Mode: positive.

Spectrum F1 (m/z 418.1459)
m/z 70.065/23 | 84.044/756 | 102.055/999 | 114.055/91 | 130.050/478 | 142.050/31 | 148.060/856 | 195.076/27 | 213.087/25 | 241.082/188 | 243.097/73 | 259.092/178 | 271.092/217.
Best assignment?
C16H24N3O10+; most likely C16H23N3O10 as [M+H]+. No structure assigned. Confidence 0.80. Observed at 219 s.
Peak assignments: m/z 84.044 C4H6NO+ | m/z 102.055 C4H8NO2+ | m/z 114.055 C5H8NO2+ | m/z 130.050 C5H8NO3+ | m/z 241.082 C10H13N2O5+ (C6H11NO5 lost) | m/z 243.097 C10H15N2O5+ (C6H9NO5 lost) | m/z 259.092 C10H15N2O6+ (C6H9NO4 lost) | m/z 271.092 C11H15N2O6+ (C5H9NO4 lost)

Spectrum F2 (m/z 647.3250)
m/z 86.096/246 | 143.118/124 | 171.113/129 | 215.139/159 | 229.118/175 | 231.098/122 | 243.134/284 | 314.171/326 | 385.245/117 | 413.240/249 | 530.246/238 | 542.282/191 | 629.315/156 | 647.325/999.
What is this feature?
C27H47N6O12+; most likely C27H46N6O12 as [M+H]+. No structure assigned. Confidence 1.00. Observed at 215 s.
Peak assignments: m/z 86.096 C5H12N+ | m/z 143.118 C7H15N2O+ | m/z 171.113 C8H15N2O2+ | m/z 215.139 C10H19N2O3+ | m/z 229.118 C10H17N2O4+ | m/z 231.098 C9H15N2O5+ | m/z 243.134 C11H19N2O4+ | m/z 314.171 C14H24N3O5+ | m/z 385.245 C18H33N4O5+ | m/z 413.240 C19H33N4O6+ | m/z 530.246 C22H36N5O10+ (C5H11NO2 lost) | m/z 542.282 C24H40N5O9+ (C3H7NO3 lost) | m/z 629.315 C27H45N6O11+ (H2O lost) | m/z 647.325 C27H47N6O12+ precursor

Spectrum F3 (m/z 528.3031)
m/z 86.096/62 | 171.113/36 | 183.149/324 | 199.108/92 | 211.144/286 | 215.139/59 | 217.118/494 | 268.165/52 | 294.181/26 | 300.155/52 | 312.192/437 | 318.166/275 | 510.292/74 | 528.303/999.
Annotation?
C24H42N5O8+; most likely C24H41N5O8 as [M+H]+. No structure assigned. Class: Polypeptides. Confidence 1.00. Observed at 214 s.
Chance of each structure for C24H41N5O8 [M+H]+: CC(C)CC(NC(=O)C1CCCN1)C(=O)NC(C(=O)N1CCCC1C(=O)NC(C(=O)O)C(C)O)C(C)O (in silico) (0.13) | CCC(C)C(NC(=O)C1CCCN1)C(=O)NC(C(=O)N1CCCC1C(=O)NC(C(=O)O)C(C)O)C(C)O (in silico) (0.05) | not listed (0.82)
Peak assignments: m/z 86.096 C5H12N+ | m/z 171.113 C8H15N2O2+ | m/z 183.149 C10H19N2O+ | m/z 199.108 C9H15N2O3+ | m/z 211.144 C11H19N2O2+ | m/z 215.139 C10H19N2O3+ | m/z 217.118 C9H17N2O4+ | m/z 268.165 C13H22N3O3+ | m/z 294.181 C15H24N3O3+ | m/z 300.155 C13H22N3O5+ | m/z 312.192 C15H26N3O4+ | m/z 318.166 C13H24N3O6+ | m/z 510.292 C24H40N5O7+ (H2O lost) | m/z 528.303 C24H42N5O8+ precursor

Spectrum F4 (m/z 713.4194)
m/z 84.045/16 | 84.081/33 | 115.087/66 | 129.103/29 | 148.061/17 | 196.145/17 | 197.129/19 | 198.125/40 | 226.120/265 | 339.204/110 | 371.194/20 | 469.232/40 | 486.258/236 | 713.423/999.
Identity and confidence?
Ion formula C32H57N8O10+; adduct and structure open. Class: Carboxylic acids and derivatives. Confidence 0.99. Observed at 220 s.
Peak assignments: m/z 84.045 C4H6NO+ | m/z 84.081 C5H10N+ | m/z 115.087 C5H11N2O+ | m/z 129.103 C6H13N2O+ | m/z 226.120 C12H18O4+• | m/z 339.204 C17H23N8+ | m/z 371.194 C17H23N8O2+ | m/z 469.232 C23H35NO9+• | m/z 713.423 C32H57N8O10+ precursor

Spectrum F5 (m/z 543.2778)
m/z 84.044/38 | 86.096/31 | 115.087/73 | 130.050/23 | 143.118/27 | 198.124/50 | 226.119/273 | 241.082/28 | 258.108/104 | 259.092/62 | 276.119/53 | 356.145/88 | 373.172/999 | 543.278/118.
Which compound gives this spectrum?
C23H39N6O9+; most likely C23H38N6O9 as [M+H]+. No structure assigned. Confidence 1.00. Observed at 213 s.
Chance of each structure for C23H38N6O9 [M+H]+: CCC(C)C(NC(=O)CN)C(=O)N1CCCC1C(=O)NC(CCC(N)=O)C(=O)NC(CCC(=O)O)C(=O)O (in silico) (0.12) | CC(C)CC(NC(=O)CN)C(=O)N1CCCC1C(=O)NC(CCC(N)=O)C(=O)NC(CCC(=O)O)C(=O)O (in silico) (0.09) | not listed (0.79)
Peak assignments: m/z 115.087 C5H11N2O+ | m/z 198.124 C9H16N3O2+ | m/z 226.119 C10H16N3O3+ | m/z 258.108 C10H16N3O5+ | m/z 259.092 C10H15N2O6+ | m/z 276.119 C10H18N3O6+ | m/z 356.145 C15H22N3O7+ (C8H17N3O2 lost) | m/z 373.172 C15H25N4O7+ (C8H14N2O2 lost) | m/z 543.278 C23H39N6O9+ precursor

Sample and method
Sample origin: Escherichia coli
Mass spectrometer: Orbitrap Fusion Lumos
Preparation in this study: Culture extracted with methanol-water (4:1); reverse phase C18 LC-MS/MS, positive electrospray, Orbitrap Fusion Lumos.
Run details: strain: BL21(DE3); genotype: expressing Bifidobacterium bile salt hydrolase; bile acid set: conjugated (TG); treatment: untreated; extract: methanol-water (4:1); material: bacterial culture; method: C18 reverse phase, positive ESI, Orbitrap Fusion Lumos
Dataset: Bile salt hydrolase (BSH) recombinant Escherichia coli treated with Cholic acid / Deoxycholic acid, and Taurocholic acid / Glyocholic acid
